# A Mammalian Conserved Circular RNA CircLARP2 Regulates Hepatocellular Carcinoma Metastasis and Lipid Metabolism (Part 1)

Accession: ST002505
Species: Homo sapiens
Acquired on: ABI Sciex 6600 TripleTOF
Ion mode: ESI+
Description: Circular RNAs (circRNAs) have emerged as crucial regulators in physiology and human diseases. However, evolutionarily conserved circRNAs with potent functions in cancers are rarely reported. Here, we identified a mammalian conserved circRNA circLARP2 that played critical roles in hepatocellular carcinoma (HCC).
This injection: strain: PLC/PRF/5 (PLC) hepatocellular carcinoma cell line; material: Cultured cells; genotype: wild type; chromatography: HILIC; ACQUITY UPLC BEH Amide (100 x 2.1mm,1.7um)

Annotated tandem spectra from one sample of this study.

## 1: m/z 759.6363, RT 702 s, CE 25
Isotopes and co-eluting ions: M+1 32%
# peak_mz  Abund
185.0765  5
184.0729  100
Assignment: [M+H]+ of SM 38:1;O2, C43H87N2O6P. Confidence 1.00.
Fragment ions: 184.0729: C5H15NO4P+

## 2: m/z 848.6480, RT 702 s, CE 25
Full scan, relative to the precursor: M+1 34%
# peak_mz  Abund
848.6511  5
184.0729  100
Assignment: C50H91NO7P+; most likely C50H90NO7P as [M+H]+. No structure assigned. Class: Glycerophospholipids. Confidence 1.00.
Fragment ions: 184.0729: C5H15NO4P+; 848.6511: precursor

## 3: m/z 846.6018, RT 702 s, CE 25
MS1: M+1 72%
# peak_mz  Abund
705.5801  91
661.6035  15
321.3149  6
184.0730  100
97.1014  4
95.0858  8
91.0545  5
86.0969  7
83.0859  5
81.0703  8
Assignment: Composition C49H85NO8P+; not identified further. Class: Glycerophospholipids. Confidence 0.92.
Fragment ions: 81.0703: C6H9+; 83.0859: C6H11+; 86.0969: C5H12N+; 91.0545: C7H7+; 95.0858: C7H11+; 97.1014: C7H13+; 184.0730: C5H15NO4P+; 321.3149: C22H41O+

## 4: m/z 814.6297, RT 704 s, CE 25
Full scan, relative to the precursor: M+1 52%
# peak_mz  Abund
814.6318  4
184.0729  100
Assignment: C46H89NO8P+; most likely C46H88NO8P as [M+H]+. No structure assigned. Class: Glycerophospholipids. Confidence 0.96.
Fragment ions: 184.0729: C5H15NO4P+; 814.6318: precursor

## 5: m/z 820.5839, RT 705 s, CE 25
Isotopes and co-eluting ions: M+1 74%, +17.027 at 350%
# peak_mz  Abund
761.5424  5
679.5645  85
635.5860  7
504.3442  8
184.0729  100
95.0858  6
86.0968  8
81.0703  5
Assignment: Composition C47H83NO8P+; not identified further. Class: Glycerophospholipids. Confidence 0.98.
Fragment ions: 81.0703: C6H9+; 86.0968: C5H12N+; 95.0858: C7H11+; 184.0729: C5H15NO4P+; 504.3442: C26H51NO6P+

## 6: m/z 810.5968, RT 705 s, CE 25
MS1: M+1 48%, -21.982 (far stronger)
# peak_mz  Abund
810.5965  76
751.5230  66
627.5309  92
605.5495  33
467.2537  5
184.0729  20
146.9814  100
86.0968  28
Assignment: Unassigned.

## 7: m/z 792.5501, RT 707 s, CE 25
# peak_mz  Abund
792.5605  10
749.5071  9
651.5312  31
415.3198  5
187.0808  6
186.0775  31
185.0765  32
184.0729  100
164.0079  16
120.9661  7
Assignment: Composition C43H80NNaO8P+; not identified further. Class: Glycerophospholipids. This ion alone may not settle the call. Confidence 0.98.
Fragment ions: 164.0079: C2H8NNaO4P+; 651.5312: C41H72NaO4+; 792.5605: precursor

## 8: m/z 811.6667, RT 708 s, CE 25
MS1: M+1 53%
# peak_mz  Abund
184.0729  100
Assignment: [M+H]+ of SM 42:3;O2, C47H91N2O6P. Confidence 0.99.
Fragment ions: 184.0729: C5H15NO4P+

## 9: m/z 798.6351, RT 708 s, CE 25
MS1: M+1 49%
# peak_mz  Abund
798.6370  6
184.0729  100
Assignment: C46H89NO7P+; most likely C46H88NO7P as [M+H]+. No structure assigned. Class: Glycerophospholipids. Confidence 0.99.
Fragment ions: 184.0729: C5H15NO4P+; 798.6370: precursor

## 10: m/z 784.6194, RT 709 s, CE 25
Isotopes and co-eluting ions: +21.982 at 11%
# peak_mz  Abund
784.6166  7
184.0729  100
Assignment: Composition C45H87NO7P+; not identified further. Class: Glycerophospholipids. Confidence 0.98.
Fragment ions: 184.0729: C5H15NO4P+; 784.6166: precursor

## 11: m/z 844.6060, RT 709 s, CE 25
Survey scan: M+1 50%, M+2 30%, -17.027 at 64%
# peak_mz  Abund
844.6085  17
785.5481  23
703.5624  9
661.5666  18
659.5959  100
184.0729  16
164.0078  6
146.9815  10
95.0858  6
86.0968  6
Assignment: C46H87NO10P+; most likely C46H86NO10P as [M+H]+. No structure assigned. Class: Glycerophospholipids. Confidence 0.98.
Fragment ions: 86.0968: C5H12N+; 95.0858: C7H11+; 184.0729: C5H15NO4P+; 659.5959: C43H79O4+; 661.5666: C41H75NO5+•; 703.5624: C40H80O7P+; 844.6085: precursor

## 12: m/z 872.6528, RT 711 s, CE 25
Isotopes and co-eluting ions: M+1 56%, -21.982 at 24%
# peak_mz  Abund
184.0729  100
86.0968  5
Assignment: ether phosphatidylcholine; PC O-44:8; C52H90NO7P; [M+H]+.
Fragment ions: 86.0968: C5H12N+; 184.0729: C5H15NO4P+

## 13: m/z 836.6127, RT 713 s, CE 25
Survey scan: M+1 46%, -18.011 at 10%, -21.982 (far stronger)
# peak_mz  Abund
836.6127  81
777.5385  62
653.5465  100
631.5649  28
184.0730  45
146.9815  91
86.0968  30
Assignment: [M+Na]+ of PC 38:2, C46H88NO8P. This ion alone may not settle the call. Confidence 0.90.
Fragment ions: 86.0968: C5H12N+; 146.9815: C2H5NaO4P+; 836.6127: precursor

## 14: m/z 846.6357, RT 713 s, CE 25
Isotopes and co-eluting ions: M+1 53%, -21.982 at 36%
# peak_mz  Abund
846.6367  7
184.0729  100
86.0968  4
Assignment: Lipid: PC O-42:7 (C50H88NO7P, [M+H]+).
Fragment ions: 86.0968: C5H12N+; 184.0729: C5H15NO4P+; 846.6367: precursor

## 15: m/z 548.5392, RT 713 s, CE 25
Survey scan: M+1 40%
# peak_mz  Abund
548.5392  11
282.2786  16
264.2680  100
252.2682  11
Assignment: Composition C36H70NO2+; not identified further. Class: Sphingolipids. Confidence 1.00.
Fragment ions: 252.2682: C17H34N+; 264.2680: C18H34N+; 282.2786: C18H36NO+; 548.5392: precursor

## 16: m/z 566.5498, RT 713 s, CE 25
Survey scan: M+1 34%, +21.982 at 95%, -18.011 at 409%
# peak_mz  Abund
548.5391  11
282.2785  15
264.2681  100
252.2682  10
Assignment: Head-group and chain ions give ceramide: Cer 18:1;O2/18:0, C36H71NO3, [M+H]+.
Fragment ions: 252.2682: C17H34N+; 264.2681: C18H34N+; 282.2785: C18H36NO+; 548.5391: C36H70NO2+ loss of H2O

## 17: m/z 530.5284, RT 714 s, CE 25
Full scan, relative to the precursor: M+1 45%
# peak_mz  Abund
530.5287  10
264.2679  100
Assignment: Composition C36H68NO+; not identified further. Confidence 0.99.
Fragment ions: 264.2679: C18H34N+; 530.5287: precursor

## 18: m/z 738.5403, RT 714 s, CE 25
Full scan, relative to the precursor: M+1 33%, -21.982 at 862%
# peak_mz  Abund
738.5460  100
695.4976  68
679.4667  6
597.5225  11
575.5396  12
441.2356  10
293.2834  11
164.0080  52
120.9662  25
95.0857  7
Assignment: Composition C40H78NNaO7P+; not identified further. Class: Glycerophospholipids. Confidence 0.90.
Fragment ions: 95.0857: C7H11+; 164.0080: C2H8NNaO4P+; 293.2834: C20H37O+; 597.5225: C38H70NaO3+; 679.4667: C37H69NaO7P+ loss of C3H9N; 695.4976: C38H73NaO7P+ loss of C2H5N; 738.5460: precursor

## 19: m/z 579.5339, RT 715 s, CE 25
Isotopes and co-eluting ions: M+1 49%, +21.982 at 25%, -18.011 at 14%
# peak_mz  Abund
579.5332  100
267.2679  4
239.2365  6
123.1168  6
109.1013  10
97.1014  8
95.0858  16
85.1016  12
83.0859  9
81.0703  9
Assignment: Composition C37H71O4+; not identified further. Class: Glycerolipids. Confidence 0.99.
Fragment ions: 81.0703: C6H9+; 83.0859: C6H11+; 85.1016: C6H13+; 95.0858: C7H11+; 97.1014: C7H13+; 109.1013: C8H13+; 123.1168: C9H15+; 239.2365: C16H31O+; 267.2679: C18H35O+; 579.5332: precursor

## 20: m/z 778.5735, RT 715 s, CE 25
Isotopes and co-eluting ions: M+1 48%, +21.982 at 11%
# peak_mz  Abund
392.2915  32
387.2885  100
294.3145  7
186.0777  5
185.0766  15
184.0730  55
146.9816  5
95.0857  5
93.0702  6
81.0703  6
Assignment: C45H81NO7P+; most likely C45H80NO7P as [M+H]+. No structure assigned. Class: Glycerophospholipids. Confidence 0.93.
Fragment ions: 81.0703: C6H9+; 93.0702: C7H9+; 95.0857: C7H11+; 184.0730: C5H15NO4P+; 387.2885: C25H39O3+; 392.2915: C20H43NO4P+

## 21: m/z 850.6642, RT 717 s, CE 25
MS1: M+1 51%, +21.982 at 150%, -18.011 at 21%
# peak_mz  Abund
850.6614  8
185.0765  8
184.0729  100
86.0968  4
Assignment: ether phosphatidylcholine; PC O-42:5; C50H92NO7P; [M+H]+.
Fragment ions: 86.0968: C5H12N+; 184.0729: C5H15NO4P+; 850.6614: precursor

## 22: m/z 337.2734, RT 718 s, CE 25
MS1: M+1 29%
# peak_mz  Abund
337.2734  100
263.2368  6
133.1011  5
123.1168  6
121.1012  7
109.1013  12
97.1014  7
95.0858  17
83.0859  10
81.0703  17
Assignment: Composition C21H37O3+; not identified further. Confidence 1.00.
Fragment ions: 81.0703: C6H9+; 83.0859: C6H11+; 95.0858: C7H11+; 97.1014: C7H13+; 109.1013: C8H13+; 121.1012: C9H13+; 123.1168: C9H15+; 133.1011: C10H13+; 263.2368: C18H31O+ loss of C3H6O2; 337.2734: precursor

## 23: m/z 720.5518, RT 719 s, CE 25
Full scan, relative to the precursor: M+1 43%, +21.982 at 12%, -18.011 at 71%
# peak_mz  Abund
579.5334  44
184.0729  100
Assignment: Composition C39H79NO8P+; not identified further. Class: Glycerophospholipids. Confidence 0.99.
Fragment ions: 184.0729: C5H15NO4P+; 579.5334: C37H71O4+

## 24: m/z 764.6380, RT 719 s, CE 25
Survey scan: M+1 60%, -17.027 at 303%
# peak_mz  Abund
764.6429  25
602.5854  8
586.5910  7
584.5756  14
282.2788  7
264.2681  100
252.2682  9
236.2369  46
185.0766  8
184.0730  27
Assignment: Composition C46H86NO7+; not identified further. Class: Sphingolipids. Confidence 0.99.
Fragment ions: 184.0730: C9H12O4+•; 236.2369: C16H30N+; 252.2682: C17H34N+; 264.2681: C18H34N+; 282.2788: C18H36NO+; 584.5756: C40H74NO+; 586.5910: C40H76NO+; 764.6429: precursor

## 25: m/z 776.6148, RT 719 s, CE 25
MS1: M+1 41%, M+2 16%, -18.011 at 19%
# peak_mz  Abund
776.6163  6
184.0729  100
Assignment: [M+H]+ of PC 35:0, C43H86NO8P. Confidence 1.00.
Fragment ions: 184.0729: C5H15NO4P+; 776.6163: precursor

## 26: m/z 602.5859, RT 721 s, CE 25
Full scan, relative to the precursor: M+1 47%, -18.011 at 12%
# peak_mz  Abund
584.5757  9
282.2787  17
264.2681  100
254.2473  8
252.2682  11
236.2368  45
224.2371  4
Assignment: Composition C40H76NO2+; not identified further. Class: Sphingolipids. Confidence 1.00.
Fragment ions: 224.2371: C15H30N+; 236.2368: C16H30N+; 252.2682: C17H34N+; 254.2473: C16H32NO+; 264.2681: C18H34N+; 282.2787: C18H36NO+; 584.5757: C40H74NO+ loss of H2O

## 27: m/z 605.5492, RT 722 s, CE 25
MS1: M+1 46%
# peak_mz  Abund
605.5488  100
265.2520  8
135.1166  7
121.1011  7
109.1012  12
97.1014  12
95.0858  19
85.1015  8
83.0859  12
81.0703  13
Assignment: Composition C39H73O4+; not identified further. Class: Glycerolipids. Confidence 1.00.
Fragment ions: 81.0703: C6H9+; 83.0859: C6H11+; 85.1015: C6H13+; 95.0858: C7H11+; 97.1014: C7H13+; 109.1012: C8H13+; 121.1011: C9H13+; 135.1166: C10H15+; 265.2520: C18H33O+; 605.5488: precursor

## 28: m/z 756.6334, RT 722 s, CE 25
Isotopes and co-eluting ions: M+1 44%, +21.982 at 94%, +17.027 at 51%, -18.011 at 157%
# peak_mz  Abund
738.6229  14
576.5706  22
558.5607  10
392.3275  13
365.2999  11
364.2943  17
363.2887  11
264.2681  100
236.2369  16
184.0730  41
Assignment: hexosylceramide; HexCer 18:1;O2/20:0; C44H85NO8; [M+H]+.
Fragment ions: 236.2369: C16H30N+; 264.2681: C18H34N+; 363.2887: C23H39O3+; 558.5607: C38H72NO+; 576.5706: C38H74NO2+; 738.6229: C44H84NO7+ loss of H2O

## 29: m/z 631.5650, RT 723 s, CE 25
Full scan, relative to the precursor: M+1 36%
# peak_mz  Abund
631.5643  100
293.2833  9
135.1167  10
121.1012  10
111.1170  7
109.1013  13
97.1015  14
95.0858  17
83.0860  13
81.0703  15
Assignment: Composition C41H75O4+; not identified further. Class: Glycerolipids. Confidence 0.95.
Fragment ions: 81.0703: C6H9+; 83.0860: C6H11+; 95.0858: C7H11+; 97.1015: C7H13+; 109.1013: C8H13+; 111.1170: C8H15+; 121.1012: C9H13+; 135.1167: C10H15+; 293.2833: C20H37O+; 631.5643: precursor

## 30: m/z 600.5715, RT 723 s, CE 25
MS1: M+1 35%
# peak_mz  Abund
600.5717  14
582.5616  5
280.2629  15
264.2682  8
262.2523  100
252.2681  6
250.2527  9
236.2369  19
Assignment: Composition C40H74NO2+; not identified further. Confidence 0.97.
Fragment ions: 236.2369: C16H30N+; 250.2527: C17H32N+; 252.2681: C17H34N+; 262.2523: C18H32N+; 264.2682: C18H34N+; 280.2629: C18H34NO+; 582.5616: C40H72NO+ loss of H2O; 600.5717: precursor

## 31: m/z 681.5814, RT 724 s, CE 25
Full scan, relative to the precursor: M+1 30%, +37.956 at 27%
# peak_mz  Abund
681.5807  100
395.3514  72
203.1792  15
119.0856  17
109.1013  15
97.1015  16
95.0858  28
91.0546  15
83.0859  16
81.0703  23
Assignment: C45H77O4+; most likely C45H78O5 as [M+H-H2O]+. No structure assigned. Class: Glycerolipids. Confidence 0.92.
Fragment ions: 81.0703: C6H9+; 83.0859: C6H11+; 91.0546: C7H7+; 95.0858: C7H11+; 97.1015: C7H13+; 109.1013: C8H13+; 119.0856: C9H11+; 203.1792: C15H23+; 395.3514: C25H47O3+; 681.5807: precursor

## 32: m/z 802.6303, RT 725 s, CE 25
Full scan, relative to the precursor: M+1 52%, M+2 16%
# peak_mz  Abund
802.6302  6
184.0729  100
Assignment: [M+H]+ of PC 37:1, C45H88NO8P. Confidence 1.00.
Fragment ions: 184.0729: C5H15NO4P+; 802.6302: precursor

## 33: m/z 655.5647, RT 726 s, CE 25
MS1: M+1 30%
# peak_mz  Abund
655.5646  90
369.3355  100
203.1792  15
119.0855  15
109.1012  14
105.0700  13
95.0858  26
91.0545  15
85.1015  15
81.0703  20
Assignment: Ion formula probably C43H75O4+. Confidence 0.52.
Fragment ions: 81.0703: C6H9+; 85.1015: C6H13+; 91.0545: C7H7+; 95.0858: C7H11+; 105.0700: C8H9+; 109.1012: C8H13+; 119.0855: C9H11+; 203.1792: C15H23+; 369.3355: C23H45O3+; 655.5646: precursor

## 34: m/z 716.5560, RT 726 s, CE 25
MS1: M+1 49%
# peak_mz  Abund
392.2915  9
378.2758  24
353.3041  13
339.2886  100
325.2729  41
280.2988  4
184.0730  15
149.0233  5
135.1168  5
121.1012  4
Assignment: C40H79NO7P+; most likely C40H78NO7P as [M+H]+. No structure assigned. Class: Glycerophospholipids. Confidence 0.98.
Fragment ions: 121.1012: C9H13+; 135.1168: C10H15+; 149.0233: C8H5O3+; 184.0730: C5H15NO4P+; 339.2886: C21H39O3+; 378.2758: C23H38O4+•

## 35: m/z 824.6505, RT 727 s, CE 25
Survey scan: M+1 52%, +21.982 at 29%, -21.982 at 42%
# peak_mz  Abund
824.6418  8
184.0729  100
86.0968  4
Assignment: [M+H]+ of PC O-40:4, C48H90NO7P. Confidence 0.93.
Fragment ions: 86.0968: C5H12N+; 184.0729: C5H15NO4P+

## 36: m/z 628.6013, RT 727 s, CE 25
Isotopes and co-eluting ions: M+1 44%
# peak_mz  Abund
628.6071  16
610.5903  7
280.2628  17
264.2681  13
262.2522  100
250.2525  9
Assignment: C42H78NO2+; most likely C42H79NO3 as [M+H-H2O]+. No structure assigned. Confidence 1.00.
Fragment ions: 250.2525: C17H32N+; 262.2522: C18H32N+; 264.2681: C18H34N+; 280.2628: C18H34NO+; 628.6071: precursor

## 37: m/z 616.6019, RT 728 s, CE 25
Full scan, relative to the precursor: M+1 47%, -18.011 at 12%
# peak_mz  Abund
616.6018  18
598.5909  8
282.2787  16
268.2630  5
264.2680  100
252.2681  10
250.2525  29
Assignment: Composition C41H78NO2+; not identified further. Class: Sphingolipids. Confidence 0.99.
Fragment ions: 250.2525: C17H32N+; 252.2681: C17H34N+; 264.2680: C18H34N+; 268.2630: C17H34NO+; 282.2787: C18H36NO+; 598.5909: C41H76NO+ loss of H2O; 616.6018: precursor

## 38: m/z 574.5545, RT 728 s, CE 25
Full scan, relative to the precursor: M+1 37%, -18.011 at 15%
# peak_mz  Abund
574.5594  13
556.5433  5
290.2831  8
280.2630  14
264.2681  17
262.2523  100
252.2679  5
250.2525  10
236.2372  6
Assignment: C38H72NO2+; most likely C38H73NO3 as [M+H-H2O]+. No structure assigned. Class: Fatty Acyls. Confidence 0.97.
Fragment ions: 236.2372: C16H30N+; 250.2525: C17H32N+; 252.2679: C17H34N+; 262.2523: C18H32N+; 264.2681: C18H34N+; 280.2630: C18H34NO+; 574.5594: precursor
